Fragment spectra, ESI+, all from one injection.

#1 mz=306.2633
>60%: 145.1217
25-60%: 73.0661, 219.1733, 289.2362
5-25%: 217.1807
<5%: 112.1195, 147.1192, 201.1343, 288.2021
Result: The ion is C16H36NO4+. Likely class: Organooxygen compounds. Observed at 17.9 min.
Annotated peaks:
73.0661 = C4H9O+
145.1217 = C8H17O2+ (C8H19NO2 lost)
217.1807 = C12H25O3+ (C4H11NO lost)
289.2362 = C16H33O4+ (NH3 lost)

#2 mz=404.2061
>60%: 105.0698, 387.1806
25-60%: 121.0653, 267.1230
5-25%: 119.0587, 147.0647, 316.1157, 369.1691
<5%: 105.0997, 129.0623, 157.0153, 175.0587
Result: Ion C22H30NO6+, likely [M+NH4]+ of C22H26O6; structure open. Observed at 18.4 min.
Ranked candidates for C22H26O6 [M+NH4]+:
Cc1ccc(C2OC3COC(c4ccc(C)cc4)OC3C(C(O)CO)O2)cc1: 0.47
Cc1cccc(C2OC3COC(c4cccc(C)c4)OC3C(C(O)CO)O2)c1: 0.06
Cc1ccccc1C1OC2COC(c3ccccc3C)OC2C(C(O)CO)O1: 0.05
Cc1ccc(C2OCC(C3OC(c4ccc(C)cc4)OC3C(O)CO)O2)cc1: 0.04
not listed: 0.38
Annotated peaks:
105.0698 = C8H9+
121.0653 = C8H9O+
147.0647 = C6H11O4+
267.1230 = C14H19O5+ (C8H11NO lost)
316.1157 = C17H18NO5+ (C5H12O lost)
369.1691 = C22H25O5+ (H2O + NH3 lost)
387.1806 = C22H27O6+ (NH3 lost)

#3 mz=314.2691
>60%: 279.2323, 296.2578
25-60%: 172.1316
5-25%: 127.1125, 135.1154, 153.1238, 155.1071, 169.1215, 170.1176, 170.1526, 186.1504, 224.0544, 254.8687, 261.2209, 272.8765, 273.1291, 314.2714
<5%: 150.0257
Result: The ion is C18H36NO3+. Observed at 18.6 min.
Annotated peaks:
127.1125 = C8H15O+ (C10H21NO2 lost)
135.1154 = C10H15+ (C8H21NO3 lost)
155.1071 = C9H15O2+ (C9H21NO lost)
169.1215 = C10H17O2+ (C8H19NO lost)
170.1176 = C9H16NO2+ (C9H20O lost)
170.1526 = C10H20NO+ (C8H16O2 lost)
172.1316 = C9H18NO2+ (C9H18O lost)
186.1504 = C10H20NO2+ (C8H16O lost)
261.2209 = C18H29O+ (2 H2O + NH3 lost)
279.2323 = C18H31O2+ (H2O + NH3 lost)
296.2578 = C18H34NO2+ (H2O lost)
314.2714 = precursor

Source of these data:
Mass spectrometer: TripleTOF 5600
Run type: blank
Method: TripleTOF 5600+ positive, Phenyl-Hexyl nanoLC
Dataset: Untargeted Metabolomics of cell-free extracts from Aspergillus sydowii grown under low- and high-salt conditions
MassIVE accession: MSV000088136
